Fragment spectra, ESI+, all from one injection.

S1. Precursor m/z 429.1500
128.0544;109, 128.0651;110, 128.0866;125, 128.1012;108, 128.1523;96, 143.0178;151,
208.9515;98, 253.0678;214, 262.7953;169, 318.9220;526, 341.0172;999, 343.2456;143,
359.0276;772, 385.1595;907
No confident match or formula. tR 3.5 min.

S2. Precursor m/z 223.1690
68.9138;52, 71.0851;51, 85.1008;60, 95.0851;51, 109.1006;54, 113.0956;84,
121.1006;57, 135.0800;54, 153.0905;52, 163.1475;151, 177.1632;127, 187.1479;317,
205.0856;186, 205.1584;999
The ion is C14H23O2+. tR 7.2 min.
Peak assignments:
  71.0851 C5H11+
  85.1008 C6H13+
  95.0851 C7H11+
  109.1006 C8H13+
  113.0956 C7H13O+
  121.1006 C9H13+
  135.0800 C9H11O+ loss of C5H12O
  153.0905 C9H13O2+ loss of C5H10
  163.1475 C12H19+ loss of C2H4O2
  177.1632 C13H21+ loss of CH2O2
  187.1479 C14H19+ loss of 2 H2O
  205.1584 C14H21O+ loss of H2O

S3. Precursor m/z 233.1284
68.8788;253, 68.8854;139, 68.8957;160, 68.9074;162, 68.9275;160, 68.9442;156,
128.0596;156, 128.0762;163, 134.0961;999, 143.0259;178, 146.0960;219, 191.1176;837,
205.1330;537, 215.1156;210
The ion is C13H17N2O2+. tR 5.2 min.
Peak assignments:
  134.0961 C9H12N+ loss of C4H5NO2
  146.0960 C10H12N+ loss of C3H5NO2
  191.1176 C11H15N2O+ loss of C2H2O
  205.1330 C12H17N2O+ loss of CO

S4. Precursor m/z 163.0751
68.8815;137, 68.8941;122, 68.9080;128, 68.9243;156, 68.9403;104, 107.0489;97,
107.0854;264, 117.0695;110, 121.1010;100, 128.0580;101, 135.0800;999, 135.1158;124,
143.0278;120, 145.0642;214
The ion is C10H11O2+. tR 5.8 min.
Peak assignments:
  107.0489 C7H7O+ loss of C3H4O
  107.0854 C8H11+ loss of C2O2
  117.0695 C9H9+ loss of CH2O2
  135.0800 C9H11O+ loss of CO
  145.0642 C10H9O+ loss of H2O

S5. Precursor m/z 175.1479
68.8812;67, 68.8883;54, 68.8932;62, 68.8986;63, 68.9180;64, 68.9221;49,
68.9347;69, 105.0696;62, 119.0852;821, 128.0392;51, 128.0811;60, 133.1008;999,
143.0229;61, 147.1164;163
The ion is C13H19+. tR 6.1 min.
Peak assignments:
  105.0696 C8H9+ loss of C5H10
  119.0852 C9H11+ loss of C4H8
  133.1008 C10H13+ loss of C3H6
  147.1164 C11H15+ loss of C2H4

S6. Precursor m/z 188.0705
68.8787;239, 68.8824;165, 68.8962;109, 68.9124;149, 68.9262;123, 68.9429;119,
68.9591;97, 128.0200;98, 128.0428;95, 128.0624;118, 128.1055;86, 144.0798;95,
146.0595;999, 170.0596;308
The ion is C11H10NO2+. tR 6.1 min.
Peak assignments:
  128.0624 C10H8+•
  144.0798 C10H10N+ loss of CO2
  146.0595 C9H8NO+ loss of C2H2O
  170.0596 C11H8NO+ loss of H2O

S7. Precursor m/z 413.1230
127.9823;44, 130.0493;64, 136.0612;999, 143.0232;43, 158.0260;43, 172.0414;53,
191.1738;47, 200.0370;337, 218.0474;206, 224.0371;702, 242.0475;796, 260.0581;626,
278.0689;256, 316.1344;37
Likely formula C15H20N6O6S ([M+H]+, ion C15H21N6O6S+). Likely class: 5'-deoxyribonucleosides. tR 1.8 min.
Peak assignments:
  130.0493 C5H8NO3+
  136.0612 C5H6N5+
  158.0260 C6H8NO2S+
  172.0414 C7H10NO2S+
  200.0370 C8H10NO3S+
  218.0474 C8H12NO4S+
  224.0371 C10H10NO3S+
  242.0475 C10H12NO4S+
  260.0581 C10H14NO5S+
  278.0689 C10H16NO6S+
Candidates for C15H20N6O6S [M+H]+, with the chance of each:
  CC(=O)NC(CSCC1OC(n2cnc3c(N)ncnc32)C(O)C1O)C(=O)O (in silico): 0.19
  not listed: 0.81

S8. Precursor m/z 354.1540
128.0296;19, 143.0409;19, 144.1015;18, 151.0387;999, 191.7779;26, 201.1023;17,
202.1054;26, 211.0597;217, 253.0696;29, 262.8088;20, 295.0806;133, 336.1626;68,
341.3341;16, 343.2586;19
The ion is C17H24NO7+. tR 4.4 min.
Peak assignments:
  151.0387 C8H7O3+
  211.0597 C10H11O5+
  295.0806 C14H15O7+ loss of C3H9N

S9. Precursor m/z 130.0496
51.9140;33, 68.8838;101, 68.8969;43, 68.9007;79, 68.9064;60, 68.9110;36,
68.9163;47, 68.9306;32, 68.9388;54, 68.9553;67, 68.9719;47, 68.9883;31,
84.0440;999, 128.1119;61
The ion is C5H8NO3+. tR 5.7 min.
Peak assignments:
  84.0440 C4H6NO+ loss of CH2O2

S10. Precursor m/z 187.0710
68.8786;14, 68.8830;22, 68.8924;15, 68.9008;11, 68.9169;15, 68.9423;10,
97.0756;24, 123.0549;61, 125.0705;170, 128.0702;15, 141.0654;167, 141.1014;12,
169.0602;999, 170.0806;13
Likely formula C7H10N2O4 ([M+H]+, ion C7H11N2O4+). tR 1.0 min.
Peak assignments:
  123.0549 C6H7N2O+ loss of CH2O2 + H2O
  125.0705 C6H9N2O+ loss of CH2O3
  141.0654 C6H9N2O2+ loss of CH2O2
  169.0602 C7H9N2O3+ loss of H2O
Candidates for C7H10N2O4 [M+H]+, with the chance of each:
  2,3-dihydroxy-3-(1-methylimidazol-4-yl)propanoic acid, Cn1cnc(C(O)C(O)C(=O)O)c1: 0.07
  Pyroglutamylglycine, O=C(O)CNC(=O)C1CCC(O)=N1: 0.04
  not listed: 0.89

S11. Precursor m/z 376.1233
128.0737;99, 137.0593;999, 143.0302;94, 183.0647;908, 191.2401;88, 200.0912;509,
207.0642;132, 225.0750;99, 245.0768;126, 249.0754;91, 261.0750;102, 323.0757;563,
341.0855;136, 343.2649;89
The ion is C15H22NO10+. Likely class: Organooxygen compounds. tR 3.9 min.
Peak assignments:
  137.0593 C8H9O2+
  183.0647 C9H11O4+
  200.0912 C9H14NO4+
  207.0642 C11H11O4+
  225.0750 C11H13O5+
  249.0754 C13H13O5+
  261.0750 C14H13O5+
  323.0757 C15H15O8+ loss of 2 H2O + NH3
  341.0855 C15H17O9+ loss of H2O + NH3

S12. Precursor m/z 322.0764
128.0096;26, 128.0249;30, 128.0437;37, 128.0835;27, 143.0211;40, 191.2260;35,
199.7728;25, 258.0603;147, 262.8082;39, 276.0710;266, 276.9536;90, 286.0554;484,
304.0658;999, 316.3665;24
Likely formula C11H15NO10 ([M+H]+, ion C11H16NO10+). Likely class: Carboxylic acids and derivatives. tR 1.1 min.
Peak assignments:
  258.0603 C10H12NO7+ loss of CH2O2 + H2O
  276.0710 C10H14NO8+ loss of CH2O2
  286.0554 C11H12NO8+ loss of 2 H2O
  304.0658 C11H14NO9+ loss of H2O

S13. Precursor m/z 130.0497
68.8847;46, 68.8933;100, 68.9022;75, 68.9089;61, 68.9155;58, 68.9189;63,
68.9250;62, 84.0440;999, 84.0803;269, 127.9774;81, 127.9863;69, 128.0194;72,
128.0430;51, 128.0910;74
The ion is C5H8NO3+. tR 6.6 min.
Peak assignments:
  84.0440 C4H6NO+ loss of CH2O2

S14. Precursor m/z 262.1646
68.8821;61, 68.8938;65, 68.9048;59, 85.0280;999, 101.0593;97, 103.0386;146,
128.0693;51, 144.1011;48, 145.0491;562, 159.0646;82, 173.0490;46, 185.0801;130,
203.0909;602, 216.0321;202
Fragments are those of a acylcarnitine. Mass fits CAR 5:0;O, C12H23NO5, as [M+H]+. tR 1.6 min.
Peak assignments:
  85.0280 C4H5O2+
  101.0593 C5H9O2+
  103.0386 C4H7O3+
  144.1011 C7H14NO2+
  145.0491 C6H9O4+
  159.0646 C7H11O4+
  185.0801 C9H13O4+ loss of C3H11NO
  203.0909 C9H15O5+ loss of C3H9N

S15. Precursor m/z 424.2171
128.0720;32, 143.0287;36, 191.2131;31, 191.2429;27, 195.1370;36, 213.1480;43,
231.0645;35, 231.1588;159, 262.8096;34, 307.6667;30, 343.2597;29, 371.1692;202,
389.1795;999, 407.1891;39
Likely formula C18H30O10 ([M+NH4]+, ion C18H34NO10+). tR 6.5 min.
Peak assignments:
  213.1480 C12H21O3+
  231.1588 C12H23O4+
  371.1692 C18H27O8+ loss of 2 H2O + NH3
  389.1795 C18H29O9+ loss of H2O + NH3

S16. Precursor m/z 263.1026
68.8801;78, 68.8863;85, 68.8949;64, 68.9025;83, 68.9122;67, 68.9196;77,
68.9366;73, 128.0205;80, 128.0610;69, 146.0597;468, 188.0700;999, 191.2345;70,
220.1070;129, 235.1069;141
Likely formula C13H14N2O4 ([M+H]+, ion C13H15N2O4+). tR 5.2 min.
Peak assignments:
  146.0597 C9H8NO+
  188.0700 C11H10NO2+ loss of C2H5NO2
  235.1069 C12H15N2O3+ loss of CO
Candidates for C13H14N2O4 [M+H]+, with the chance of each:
  Konbamidin, O=C(O)CNC(Cc1c[nH]c2ccccc12)C(=O)O: 0.21
  not listed: 0.79

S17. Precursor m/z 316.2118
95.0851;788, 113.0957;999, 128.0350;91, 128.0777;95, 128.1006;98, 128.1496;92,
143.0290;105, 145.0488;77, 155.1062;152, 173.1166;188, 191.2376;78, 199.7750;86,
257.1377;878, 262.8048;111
The ion is C16H30NO5+. tR 6.0 min.
Peak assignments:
  95.0851 C7H11+
  113.0957 C7H13O+
  145.0488 C6H9O4+
  155.1062 C9H15O2+
  173.1166 C9H17O3+
  257.1377 C13H21O5+ loss of C3H9N

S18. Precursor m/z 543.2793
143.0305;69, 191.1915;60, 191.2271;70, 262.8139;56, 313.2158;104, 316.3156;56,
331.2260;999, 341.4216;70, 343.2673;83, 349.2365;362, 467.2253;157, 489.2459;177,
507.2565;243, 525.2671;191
The ion is C27H43O11+. tR 7.0 min.
Peak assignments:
  313.2158 C21H29O2+
  331.2260 C21H31O3+
  349.2365 C21H33O4+
  467.2253 C24H35O9+ loss of C3H8O2
  489.2459 C27H37O8+ loss of 3 H2O
  507.2565 C27H39O9+ loss of 2 H2O
  525.2671 C27H41O10+ loss of H2O
Candidates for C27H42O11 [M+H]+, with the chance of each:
  Cortolone-3-glucuronide, CC12CC(OC3OC(C(=O)O)C(O)C(O)C3O)CCC1CCC1C2C(=O)CC2(C)C1CCC2(O)C(O)CO: 0.28
  CC12CCC(OC3OC(C(=O)O)C(O)C(O)C3O)CC1CCC1C2C(=O)CC2(C)C1CCC2(O)C(O)CO: 0.17
  not listed: 0.55

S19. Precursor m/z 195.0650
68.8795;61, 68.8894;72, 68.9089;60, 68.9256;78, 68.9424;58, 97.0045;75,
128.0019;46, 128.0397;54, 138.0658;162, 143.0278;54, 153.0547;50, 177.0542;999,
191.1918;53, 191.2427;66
The ion is C10H11O4+. tR 4.9 min.
Peak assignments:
  153.0547 C8H9O3+ loss of C2H2O
  177.0542 C10H9O3+ loss of H2O

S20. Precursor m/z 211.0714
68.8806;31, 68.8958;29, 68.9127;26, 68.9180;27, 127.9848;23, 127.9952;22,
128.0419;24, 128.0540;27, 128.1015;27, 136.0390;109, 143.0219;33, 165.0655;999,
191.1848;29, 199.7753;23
Likely formula C9H10N2O4 ([M+H]+, ion C9H11N2O4+). Likely class: Carboxylic acids and derivatives. tR 1.9 min.
Peak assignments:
  136.0390 C7H6NO2+ loss of C2H5NO2
  165.0655 C8H9N2O2+ loss of CH2O2

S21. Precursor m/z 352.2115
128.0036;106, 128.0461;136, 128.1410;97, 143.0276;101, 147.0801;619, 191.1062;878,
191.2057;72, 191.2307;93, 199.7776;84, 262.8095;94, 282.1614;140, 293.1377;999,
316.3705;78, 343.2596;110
The ion is C19H30NO5+. tR 6.2 min.
Peak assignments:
  147.0801 C10H11O+
  191.1062 C12H15O2+
  282.1614 C19H22O2+•
  293.1377 C16H21O5+ loss of C3H9N

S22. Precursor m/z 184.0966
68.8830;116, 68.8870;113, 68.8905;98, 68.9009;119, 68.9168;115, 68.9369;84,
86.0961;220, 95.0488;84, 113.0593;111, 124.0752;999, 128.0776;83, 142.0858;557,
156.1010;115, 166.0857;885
The ion is C9H14NO3+. tR 2.6 min.
Peak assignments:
  86.0961 C5H12N+ loss of C4H2O3
  95.0488 C6H7O+ loss of C3H7NO2
  113.0593 C6H9O2+ loss of C3H5NO
  124.0752 C7H10NO+ loss of C2H4O2
  142.0858 C7H12NO2+ loss of C2H2O
  156.1010 C8H14NO2+ loss of CO
  166.0857 C9H12NO2+ loss of H2O

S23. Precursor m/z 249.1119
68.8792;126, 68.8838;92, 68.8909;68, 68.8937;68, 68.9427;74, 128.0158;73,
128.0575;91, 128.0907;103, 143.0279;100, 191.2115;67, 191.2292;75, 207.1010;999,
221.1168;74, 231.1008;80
The ion is C14H17O4+. tR 6.2 min.
Peak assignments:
  207.1010 C12H15O3+ loss of C2H2O
  221.1168 C13H17O3+ loss of CO
  231.1008 C14H15O3+ loss of H2O

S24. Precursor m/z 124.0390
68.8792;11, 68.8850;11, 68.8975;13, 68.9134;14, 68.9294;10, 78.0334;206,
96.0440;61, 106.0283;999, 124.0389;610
The ion is C6H6NO2+. Likely class: Pyridines and derivatives. tR 4.1 min.
Peak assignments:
  78.0334 C5H4N+ loss of CH2O2
  96.0440 C5H6NO+ loss of CO
  106.0283 C6H4NO+ loss of H2O
  124.0389 precursor

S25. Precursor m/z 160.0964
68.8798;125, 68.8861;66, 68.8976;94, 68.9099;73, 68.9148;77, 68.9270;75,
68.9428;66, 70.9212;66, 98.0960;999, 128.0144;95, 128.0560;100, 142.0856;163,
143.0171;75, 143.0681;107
The ion is C7H14NO3+. tR 1.7 min.
Peak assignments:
  98.0960 C6H12N+ loss of CH2O3
  142.0856 C7H12NO2+ loss of H2O

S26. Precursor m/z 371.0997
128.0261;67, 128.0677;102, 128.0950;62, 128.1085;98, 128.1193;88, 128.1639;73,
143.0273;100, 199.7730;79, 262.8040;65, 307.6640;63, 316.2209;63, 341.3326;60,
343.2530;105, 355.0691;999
Unassigned. tR 1.3 min.

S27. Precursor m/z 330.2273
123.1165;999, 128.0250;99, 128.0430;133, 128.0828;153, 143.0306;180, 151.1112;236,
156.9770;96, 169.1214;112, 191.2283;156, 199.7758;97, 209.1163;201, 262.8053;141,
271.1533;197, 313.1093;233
The ion is C17H32NO5+. tR 5.9 min.
Peak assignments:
  123.1165 C9H15+
  151.1112 C10H15O+
  169.1214 C10H17O2+
  271.1533 C14H23O5+ loss of C3H9N

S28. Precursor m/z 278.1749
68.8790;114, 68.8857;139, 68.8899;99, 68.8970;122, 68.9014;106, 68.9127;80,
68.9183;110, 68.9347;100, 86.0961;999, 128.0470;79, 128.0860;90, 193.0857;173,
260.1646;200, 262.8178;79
The ion is C16H24NO3+. tR 7.0 min.
Peak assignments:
  86.0961 C5H12N+
  193.0857 C11H13O3+ loss of C5H11N
  260.1646 C16H22NO2+ loss of H2O

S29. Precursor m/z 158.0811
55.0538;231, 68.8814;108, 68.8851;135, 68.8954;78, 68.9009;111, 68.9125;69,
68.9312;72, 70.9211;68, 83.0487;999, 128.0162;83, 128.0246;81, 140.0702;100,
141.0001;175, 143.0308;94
The ion is C7H12NO3+. tR 4.0 min.
Peak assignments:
  55.0538 C4H7+
  83.0487 C5H7O+ loss of C2H5NO2
  140.0702 C7H10NO2+ loss of H2O

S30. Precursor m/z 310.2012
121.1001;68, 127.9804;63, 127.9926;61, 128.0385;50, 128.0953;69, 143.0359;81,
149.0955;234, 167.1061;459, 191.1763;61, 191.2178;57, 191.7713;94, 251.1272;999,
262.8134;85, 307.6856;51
The ion is C17H28NO4+. tR 6.9 min.
Peak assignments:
  121.1001 C9H13+
  149.0955 C10H13O+
  167.1061 C10H15O2+
  251.1272 C14H19O4+ loss of C3H9N

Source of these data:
Organism: Homo sapiens
Mass spectrometer: LTQ Orbitrap
Study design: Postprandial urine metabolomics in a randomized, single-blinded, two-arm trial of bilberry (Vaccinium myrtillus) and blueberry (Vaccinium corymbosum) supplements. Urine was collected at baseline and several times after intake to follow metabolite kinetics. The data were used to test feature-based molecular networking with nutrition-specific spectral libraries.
Sample: material: urine; treatment: bilberry (Vaccinium myrtillus) supplement; method: positive ionization, DDA, LTQ Orbitrap; time: 120 min
Project: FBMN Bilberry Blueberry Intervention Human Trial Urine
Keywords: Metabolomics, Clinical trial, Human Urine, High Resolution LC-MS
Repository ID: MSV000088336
